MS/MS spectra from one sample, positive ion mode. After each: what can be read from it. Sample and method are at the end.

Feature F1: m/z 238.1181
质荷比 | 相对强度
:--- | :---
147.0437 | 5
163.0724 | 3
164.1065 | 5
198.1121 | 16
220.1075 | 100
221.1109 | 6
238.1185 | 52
Ion formula probably C11H16N3O3+. (p = 0.51). Elutes at 2.5 min.
Fragment ions: 147.0437: C9H7O2+ (C2H9N3O lost); 164.1065: C10H14NO+ (CH2N2O2 lost); 198.1121: C10H16NO3+ (CN2 lost); 220.1075: C11H14N3O2+ (H2O lost); 238.1185: precursor

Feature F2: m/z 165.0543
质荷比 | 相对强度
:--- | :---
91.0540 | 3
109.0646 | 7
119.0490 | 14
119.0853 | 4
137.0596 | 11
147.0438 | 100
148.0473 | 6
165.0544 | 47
Composition C9H9O3+; not identified further. Likely class: Cinnamic acids and derivatives. (p = 1.00). Elutes at 2.6 min.
Fragment ions: 109.0646: C7H9O+ (C2O2 lost); 119.0490: C8H7O+ (CH2O2 lost); 137.0596: C8H9O2+ (CO lost); 147.0438: C9H7O2+ (H2O lost); 165.0544: precursor

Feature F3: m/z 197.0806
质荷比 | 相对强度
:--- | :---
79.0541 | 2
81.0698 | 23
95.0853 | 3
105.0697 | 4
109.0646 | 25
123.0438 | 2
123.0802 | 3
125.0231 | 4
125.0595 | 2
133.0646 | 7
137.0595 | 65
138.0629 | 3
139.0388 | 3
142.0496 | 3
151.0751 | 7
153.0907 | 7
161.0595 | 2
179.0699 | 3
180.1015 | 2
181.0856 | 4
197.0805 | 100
Composition C10H13O4+; not identified further. (p = 1.00). Elutes at 2.6 min.
Fragment ions: 81.0698: C6H9+; 95.0853: C7H11+; 105.0697: C8H9+ (C2H4O4 lost); 109.0646: C7H9O+ (C3H4O3 lost); 123.0802: C8H11O+ (C2H2O3 lost); 125.0231: C6H5O3+ (C4H8O lost); 133.0646: C9H9O+ (CH2O2 + H2O lost); 137.0595: C8H9O2+ (C2H4O2 lost); 151.0751: C9H11O2+ (CH2O2 lost); 153.0907: C9H13O2+ (CO2 lost); 179.0699: C10H11O3+ (H2O lost); 197.0805: precursor

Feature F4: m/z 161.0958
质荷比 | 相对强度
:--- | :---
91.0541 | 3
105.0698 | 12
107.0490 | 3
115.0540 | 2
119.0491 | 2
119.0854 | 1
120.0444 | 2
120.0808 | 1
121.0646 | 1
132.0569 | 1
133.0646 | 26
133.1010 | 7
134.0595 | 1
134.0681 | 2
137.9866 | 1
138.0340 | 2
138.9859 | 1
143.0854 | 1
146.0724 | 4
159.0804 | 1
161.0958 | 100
Composition C11H13O+; not identified further. (p = 1.00). Elutes at 2.6 min.
Fragment ions: 91.0541: C7H7+ (C4H6O lost); 105.0698: C8H9+ (C3H4O lost); 107.0490: C7H7O+ (C4H6 lost); 115.0540: C9H7+ (C2H6O lost); 119.0491: C8H7O+ (C3H6 lost); 119.0854: C9H11+ (C2H2O lost); 121.0646: C8H9O+ (C3H4 lost); 133.0646: C9H9O+ (C2H4 lost); 133.1010: C10H13+ (CO lost); 146.0724: C10H10O+•; 161.0958: precursor

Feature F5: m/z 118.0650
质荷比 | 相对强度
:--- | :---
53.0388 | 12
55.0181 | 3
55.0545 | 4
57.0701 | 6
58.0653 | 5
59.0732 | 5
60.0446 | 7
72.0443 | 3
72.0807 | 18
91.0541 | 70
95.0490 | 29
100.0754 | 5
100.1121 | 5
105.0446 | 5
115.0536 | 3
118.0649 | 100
Composition C8H8N+; not identified further. (p = 1.00). Elutes at 2.6 min.
Fragment ions: 53.0388: C4H5+ (C4H3N lost); 91.0541: C7H7+ (HCN lost); 118.0649: precursor

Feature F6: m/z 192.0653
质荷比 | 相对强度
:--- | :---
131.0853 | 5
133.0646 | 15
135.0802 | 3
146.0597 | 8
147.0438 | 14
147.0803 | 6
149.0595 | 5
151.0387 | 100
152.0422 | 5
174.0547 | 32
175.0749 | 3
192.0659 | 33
Ion formula probably C10H10NO3+. (p = 0.82). Elutes at 2.6 min.
Fragment ions: 133.0646: C9H9O+ (CHNO2 lost); 146.0597: C9H8NO+ (CH2O2 lost); 147.0438: C9H7O2+ (CH3NO lost); 149.0595: C9H9O2+ (HNCO lost); 151.0387: C8H7O3+ (C2H3N lost); 174.0547: C10H8NO2+ (H2O lost); 192.0659: precursor

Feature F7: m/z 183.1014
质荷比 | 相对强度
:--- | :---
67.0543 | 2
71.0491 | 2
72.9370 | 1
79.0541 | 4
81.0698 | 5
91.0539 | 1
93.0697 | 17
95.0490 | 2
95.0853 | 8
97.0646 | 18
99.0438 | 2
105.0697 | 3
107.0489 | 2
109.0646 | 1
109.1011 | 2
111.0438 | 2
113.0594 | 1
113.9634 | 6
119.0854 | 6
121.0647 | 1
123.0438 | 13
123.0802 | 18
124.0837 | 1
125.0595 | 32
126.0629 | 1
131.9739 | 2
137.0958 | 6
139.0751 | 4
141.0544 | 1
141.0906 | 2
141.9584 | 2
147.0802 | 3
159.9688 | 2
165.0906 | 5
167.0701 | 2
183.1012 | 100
Composition C10H15O3+; not identified further. (p = 1.00). Elutes at 2.7 min.
Fragment ions: 67.0543: C5H7+; 71.0491: C4H7O+; 79.0541: C6H7+; 81.0698: C6H9+; 93.0697: C7H9+ (C3H6O3 lost); 95.0490: C6H7O+ (C4H8O2 lost); 95.0853: C7H11+ (C3H4O3 lost); 97.0646: C6H9O+ (C4H6O2 lost); 99.0438: C5H7O2+ (C5H8O lost); 105.0697: C8H9+ (C2H6O3 lost); 107.0489: C7H7O+ (C3H8O2 lost); 109.1011: C8H13+ (C2H2O3 lost); 111.0438: C6H7O2+ (C4H8O lost); 119.0854: C9H11+ (CH2O2 + H2O lost); 123.0438: C7H7O2+ (C3H8O lost); 123.0802: C8H11O+ (C2H4O2 lost); 125.0595: C7H9O2+ (C3H6O lost); 137.0958: C9H13O+ (CH2O2 lost); 139.0751: C8H11O2+ (C2H4O lost); 141.0906: C8H13O2+ (C2H2O lost); 147.0802: C10H11O+ (2 H2O lost); 165.0906: C10H13O2+ (H2O lost); 167.0701: C9H11O3+ (CH4 lost); 183.1012: precursor

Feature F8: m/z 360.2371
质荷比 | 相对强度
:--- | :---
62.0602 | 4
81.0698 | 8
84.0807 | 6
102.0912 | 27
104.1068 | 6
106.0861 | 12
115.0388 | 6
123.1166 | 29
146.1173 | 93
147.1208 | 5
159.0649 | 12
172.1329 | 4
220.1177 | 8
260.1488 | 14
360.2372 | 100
C18H34NO6+; most likely C18H33NO6 as [M+H]+. No structure assigned. (p = 0.97). Elutes at 2.7 min.
Fragment ions: 62.0602: C2H8NO+; 81.0698: C6H9+; 84.0807: C5H10N+; 102.0912: C5H12NO+; 104.1068: C5H14NO+; 106.0861: C4H12NO2+; 115.0388: C5H7O3+; 123.1166: C9H15+; 146.1173: C7H16NO2+; 159.0649: C7H11O4+; 172.1329: C9H18NO2+; 220.1177: C9H18NO5+; 260.1488: C12H22NO5+; 360.2372: precursor
Structure candidates for C18H33NO6 [M+H]+, most likely first: 0.04 COC(=O)CCC(=O)OC1CC(C)(C)N(OCC(C)(C)O)C(C)(C)C1; 0.03 CC(C)(O)CON1C(C)(C)CC(OC(=O)CCCC(=O)O)CC1(C)C; 0.03 CC1(C)CC(O)CC(C)(C)N1CCOCCOC(=O)CCCC(=O)O (in silico); 0.90 not listed

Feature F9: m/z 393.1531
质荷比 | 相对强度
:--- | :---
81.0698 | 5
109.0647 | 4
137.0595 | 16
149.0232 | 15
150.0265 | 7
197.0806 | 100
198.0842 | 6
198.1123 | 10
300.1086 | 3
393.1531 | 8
Composition C20H25O8+; not identified further. (p = 0.99). Elutes at 2.7 min.
Fragment ions: 81.0698: C6H9+; 109.0647: C7H9O+; 137.0595: C8H9O2+; 149.0232: C8H5O3+; 197.0806: C10H13O4+; 393.1531: precursor

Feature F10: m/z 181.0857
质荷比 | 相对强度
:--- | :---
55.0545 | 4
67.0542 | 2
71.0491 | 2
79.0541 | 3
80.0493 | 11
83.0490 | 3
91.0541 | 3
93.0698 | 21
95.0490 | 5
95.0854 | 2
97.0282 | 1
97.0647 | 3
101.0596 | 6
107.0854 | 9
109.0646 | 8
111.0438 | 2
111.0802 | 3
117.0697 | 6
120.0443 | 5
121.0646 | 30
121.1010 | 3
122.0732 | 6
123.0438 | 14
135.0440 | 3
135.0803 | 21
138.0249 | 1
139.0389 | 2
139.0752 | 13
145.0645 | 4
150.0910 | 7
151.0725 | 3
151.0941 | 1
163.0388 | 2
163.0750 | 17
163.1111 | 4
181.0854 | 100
Composition C10H13O3+; not identified further. (p = 1.00). Elutes at 2.7 min.
Fragment ions: 55.0545: C4H7+; 67.0542: C5H7+; 71.0491: C4H7O+; 79.0541: C6H7+; 83.0490: C5H7O+ (C5H6O2 lost); 91.0541: C7H7+ (C3H6O3 lost); 93.0698: C7H9+ (C3H4O3 lost); 95.0490: C6H7O+ (C4H6O2 lost); 95.0854: C7H11+ (C3H2O3 lost); 97.0282: C5H5O2+ (C5H8O lost); 97.0647: C6H9O+ (C4H4O2 lost); 101.0596: C5H9O2+ (C5H4O lost); 107.0854: C8H11+ (C2H2O3 lost); 109.0646: C7H9O+ (C3H4O2 lost); 111.0438: C6H7O2+ (C4H6O lost); 111.0802: C7H11O+ (C3H2O2 lost); 117.0697: C9H9+ (CH2O2 + H2O lost); 121.0646: C8H9O+ (C2H4O2 lost); 122.0732: C8H10O+•; 123.0438: C7H7O2+ (C3H6O lost); 135.0440: C8H7O2+ (C2H6O lost); 135.0803: C9H11O+ (CH2O2 lost); 139.0389: C7H7O3+ (C3H6 lost); 139.0752: C8H11O2+ (C2H2O lost); 145.0645: C10H9O+ (2 H2O lost); 163.0750: C10H11O2+ (H2O lost); 181.0854: precursor

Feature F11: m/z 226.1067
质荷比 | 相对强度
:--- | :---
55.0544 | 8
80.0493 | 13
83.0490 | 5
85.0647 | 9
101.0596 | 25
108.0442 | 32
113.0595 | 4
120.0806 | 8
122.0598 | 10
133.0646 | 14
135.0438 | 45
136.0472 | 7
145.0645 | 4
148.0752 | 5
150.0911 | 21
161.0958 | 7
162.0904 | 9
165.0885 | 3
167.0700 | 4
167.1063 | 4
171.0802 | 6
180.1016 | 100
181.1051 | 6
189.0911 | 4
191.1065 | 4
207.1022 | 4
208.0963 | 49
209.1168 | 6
C11H16NO4+; most likely C11H15NO4 as [M+H]+. No structure assigned. (p = 0.97). Elutes at 2.7 min.
Fragment ions: 55.0544: C4H7+; 80.0493: C5H6N+; 83.0490: C5H7O+; 85.0647: C5H9O+; 101.0596: C5H9O2+; 108.0442: C6H6NO+; 113.0595: C6H9O2+; 120.0806: C8H10N+; 122.0598: C7H8NO+; 133.0646: C9H9O+ (C2H7NO3 lost); 135.0438: C8H7O2+ (C3H9NO2 lost); 145.0645: C10H9O+ (CH7NO3 lost); 148.0752: C9H10NO+ (C2H6O3 lost); 150.0911: C9H12NO+ (C2H4O3 lost); 162.0904: C10H12NO+ (CH2O2 + H2O lost); 180.1016: C10H14NO2+ (CH2O2 lost); 208.0963: C11H14NO3+ (H2O lost)
Structure candidates for C11H15NO4 [M+H]+, most likely first: 0.11 5-[2-formyl-5-(hydroxymethyl)pyrrol-1-yl]pentanoic acid, O=Cc1ccc(CO)n1CCCCC(=O)O (in silico); 0.89 not listed

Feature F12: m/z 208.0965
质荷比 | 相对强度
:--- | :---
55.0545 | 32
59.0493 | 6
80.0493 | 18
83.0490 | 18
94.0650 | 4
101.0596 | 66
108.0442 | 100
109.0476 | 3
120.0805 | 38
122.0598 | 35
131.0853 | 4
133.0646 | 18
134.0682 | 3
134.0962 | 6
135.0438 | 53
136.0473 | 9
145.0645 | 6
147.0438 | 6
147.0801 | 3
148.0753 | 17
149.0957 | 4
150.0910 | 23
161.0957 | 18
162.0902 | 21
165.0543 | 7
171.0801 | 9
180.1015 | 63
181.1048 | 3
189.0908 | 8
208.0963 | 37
Composition C11H14NO3+; not identified further. (p = 0.98). Elutes at 2.7 min.
Fragment ions: 55.0545: C4H7+; 59.0493: C3H7O+; 80.0493: C5H6N+; 83.0490: C5H7O+; 94.0650: C6H8N+; 101.0596: C5H9O2+; 108.0442: C6H6NO+; 120.0805: C8H10N+ (C3H4O3 lost); 122.0598: C7H8NO+ (C4H6O2 lost); 131.0853: C10H11+ (CH3NO3 lost); 133.0646: C9H9O+ (C2H5NO2 lost); 134.0962: C9H12N+ (C2H2O3 lost); 135.0438: C8H7O2+ (C3H7NO lost); 145.0645: C10H9O+ (CH5NO2 lost); 147.0438: C9H7O2+ (C2H7NO lost); 148.0753: C9H10NO+ (C2H4O2 lost); 150.0910: C9H12NO+ (C2H2O2 lost); 162.0902: C10H12NO+ (CH2O2 lost); 165.0543: C9H9O3+ (C2H5N lost); 180.1015: C10H14NO2+ (CO lost); 208.0963: precursor

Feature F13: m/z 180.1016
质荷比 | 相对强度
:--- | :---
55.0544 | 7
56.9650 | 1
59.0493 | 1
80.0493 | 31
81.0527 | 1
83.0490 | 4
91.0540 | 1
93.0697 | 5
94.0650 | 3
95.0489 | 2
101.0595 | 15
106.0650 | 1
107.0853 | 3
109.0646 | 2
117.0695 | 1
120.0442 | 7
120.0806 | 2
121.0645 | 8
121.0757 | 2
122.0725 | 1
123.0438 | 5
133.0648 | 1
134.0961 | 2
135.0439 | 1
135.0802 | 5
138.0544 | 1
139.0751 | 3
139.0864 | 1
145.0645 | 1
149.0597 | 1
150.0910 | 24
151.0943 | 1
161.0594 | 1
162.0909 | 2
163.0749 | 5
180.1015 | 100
Composition C10H14NO2+; not identified further. (p = 0.99). Elutes at 2.7 min.
Fragment ions: 55.0544: C4H7+; 59.0493: C3H7O+; 80.0493: C5H6N+; 83.0490: C5H7O+ (C5H7NO lost); 93.0697: C7H9+ (C3H5NO2 lost); 94.0650: C6H8N+ (C4H6O2 lost); 95.0489: C6H7O+ (C4H7NO lost); 101.0595: C5H9O2+ (C5H5N lost); 106.0650: C7H8N+ (C3H6O2 lost); 107.0853: C8H11+ (C2H3NO2 lost); 109.0646: C7H9O+ (C3H5NO lost); 117.0695: C9H9+ (CH5NO2 lost); 120.0442: C7H6NO+ (C3H8O lost); 120.0806: C8H10N+ (C2H4O2 lost); 121.0645: C8H9O+ (C2H5NO lost); 123.0438: C7H7O2+ (C3H7N lost); 133.0648: C9H9O+ (CH5NO lost); 134.0961: C9H12N+ (CH2O2 lost); 135.0439: C8H7O2+ (C2H7N lost); 135.0802: C9H11O+ (CH3NO lost); 139.0751: C8H11O2+ (C2H3N lost); 150.0910: C9H12NO+ (CH2O lost); 162.0909: C10H12NO+ (H2O lost); 163.0749: C10H11O2+ (NH3 lost); 180.1015: precursor

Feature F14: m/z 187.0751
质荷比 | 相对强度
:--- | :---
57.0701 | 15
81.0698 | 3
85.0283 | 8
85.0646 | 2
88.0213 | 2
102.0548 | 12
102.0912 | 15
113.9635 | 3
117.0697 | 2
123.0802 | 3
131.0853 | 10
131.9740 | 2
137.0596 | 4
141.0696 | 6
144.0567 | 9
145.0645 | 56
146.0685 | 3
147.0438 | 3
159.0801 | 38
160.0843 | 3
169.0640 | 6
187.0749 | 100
Ion formula probably C12H11O2+. (p = 0.81). Elutes at 2.8 min.
Fragment ions: 85.0283: C4H5O2+; 117.0697: C9H9+ (C3H2O2 lost); 131.0853: C10H11+ (C2O2 lost); 137.0596: C8H9O2+ (C4H2 lost); 141.0696: C11H9+ (CH2O2 lost); 144.0567: C10H8O+•; 145.0645: C10H9O+ (C2H2O lost); 147.0438: C9H7O2+ (C3H4 lost); 159.0801: C11H11O+ (CO lost); 169.0640: C12H9O+ (H2O lost); 187.0749: precursor

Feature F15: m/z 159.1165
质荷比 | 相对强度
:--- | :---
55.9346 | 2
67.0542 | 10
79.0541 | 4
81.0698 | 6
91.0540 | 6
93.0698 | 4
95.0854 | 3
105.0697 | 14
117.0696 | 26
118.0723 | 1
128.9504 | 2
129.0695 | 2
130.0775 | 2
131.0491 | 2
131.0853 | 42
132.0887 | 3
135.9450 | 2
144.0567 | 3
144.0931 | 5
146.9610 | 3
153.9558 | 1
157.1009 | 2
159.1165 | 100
Composition C12H15+; not identified further. (p = 1.00). Elutes at 2.8 min.
Fragment ions: 67.0542: C5H7+ (C7H8 lost); 79.0541: C6H7+ (C6H8 lost); 81.0698: C6H9+ (C6H6 lost); 91.0540: C7H7+ (C5H8 lost); 93.0698: C7H9+ (C5H6 lost); 95.0854: C7H11+ (C5H4 lost); 105.0697: C8H9+ (C4H6 lost); 117.0696: C9H9+ (C3H6 lost); 131.0853: C10H11+ (C2H4 lost); 144.0931: C11H12+•; 159.1165: precursor

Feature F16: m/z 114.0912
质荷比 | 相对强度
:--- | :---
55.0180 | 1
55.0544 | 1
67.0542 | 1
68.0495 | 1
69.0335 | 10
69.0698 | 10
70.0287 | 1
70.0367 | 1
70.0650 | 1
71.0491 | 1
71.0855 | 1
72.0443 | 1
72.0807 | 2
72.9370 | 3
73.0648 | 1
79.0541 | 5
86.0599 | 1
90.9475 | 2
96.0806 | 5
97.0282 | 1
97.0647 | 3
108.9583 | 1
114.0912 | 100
Composition C6H12NO+; not identified further. (p = 1.00). Elutes at 2.8 min.
Fragment ions: 55.0180: C3H3O+ (C3H9N lost); 55.0544: C4H7+ (C2H5NO lost); 67.0542: C5H7+ (CH5NO lost); 68.0495: C4H6N+ (C2H6O lost); 69.0335: C4H5O+ (C2H7N lost); 69.0698: C5H9+ (CH3NO lost); 70.0287: C3H4NO+ (C3H8 lost); 70.0650: C4H8N+ (C2H4O lost); 71.0491: C4H7O+ (C2H5N lost); 71.0855: C5H11+ (HNCO lost); 72.0443: C3H6NO+ (C3H6 lost); 72.0807: C4H10N+ (C2H2O lost); 73.0648: C4H9O+ (C2H3N lost); 79.0541: C6H7+ (H2O + NH3 lost); 86.0599: C4H8NO+ (C2H4 lost); 96.0806: C6H10N+ (H2O lost); 97.0647: C6H9O+ (NH3 lost); 114.0912: precursor

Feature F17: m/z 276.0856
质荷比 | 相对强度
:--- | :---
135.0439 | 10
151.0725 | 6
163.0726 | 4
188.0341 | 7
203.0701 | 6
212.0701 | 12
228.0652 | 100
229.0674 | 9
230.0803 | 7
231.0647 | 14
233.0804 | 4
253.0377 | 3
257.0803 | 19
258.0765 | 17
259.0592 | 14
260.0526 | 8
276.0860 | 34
Ion formula probably C14H14NO5+. (p = 0.83). Elutes at 2.8 min.
Fragment ions: 135.0439: C8H7O2+; 188.0341: C10H6NO3+ (C4H8O2 lost); 203.0701: C12H11O3+ (C2H3NO2 lost); 212.0701: C13H10NO2+ (CH2O2 + H2O lost); 228.0652: C13H10NO3+ (CH4O2 lost); 230.0803: C13H12NO3+ (CH2O2 lost); 231.0647: C13H11O4+ (CH3NO lost); 258.0765: C14H12NO4+ (H2O lost); 259.0592: C14H11O5+ (NH3 lost); 276.0860: precursor

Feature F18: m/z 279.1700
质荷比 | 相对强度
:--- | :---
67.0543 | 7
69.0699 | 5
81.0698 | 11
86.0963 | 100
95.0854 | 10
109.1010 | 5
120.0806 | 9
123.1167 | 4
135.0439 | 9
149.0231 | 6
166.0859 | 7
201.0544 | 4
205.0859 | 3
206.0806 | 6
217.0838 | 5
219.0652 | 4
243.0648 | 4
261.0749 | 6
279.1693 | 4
C15H23N2O3+; most likely C15H22N2O3 as [M+H]+. No structure assigned. Likely class: Carboxylic acids and derivatives. (p = 0.99). Elutes at 2.8 min.
Fragment ions: 67.0543: C5H7+; 69.0699: C5H9+; 81.0698: C6H9+; 86.0963: C5H12N+; 95.0854: C7H11+; 109.1010: C8H13+; 120.0806: C8H10N+; 123.1167: C9H15+; 135.0439: C8H7O2+; 149.0231: C8H5O3+; 166.0859: C9H12NO2+; 206.0806: C11H12NO3+ (C4H11N lost); 279.1693: precursor

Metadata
Organism: Alternaria
Mass spectrometer: Q Exactive
Study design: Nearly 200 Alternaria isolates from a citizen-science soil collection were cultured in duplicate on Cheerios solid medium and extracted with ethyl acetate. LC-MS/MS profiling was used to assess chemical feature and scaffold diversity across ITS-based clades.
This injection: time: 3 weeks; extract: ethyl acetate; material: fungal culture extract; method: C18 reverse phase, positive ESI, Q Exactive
Dataset: Chemical and Genetic Fungal Diversity
Keywords: LCMS, ALTERNARIA
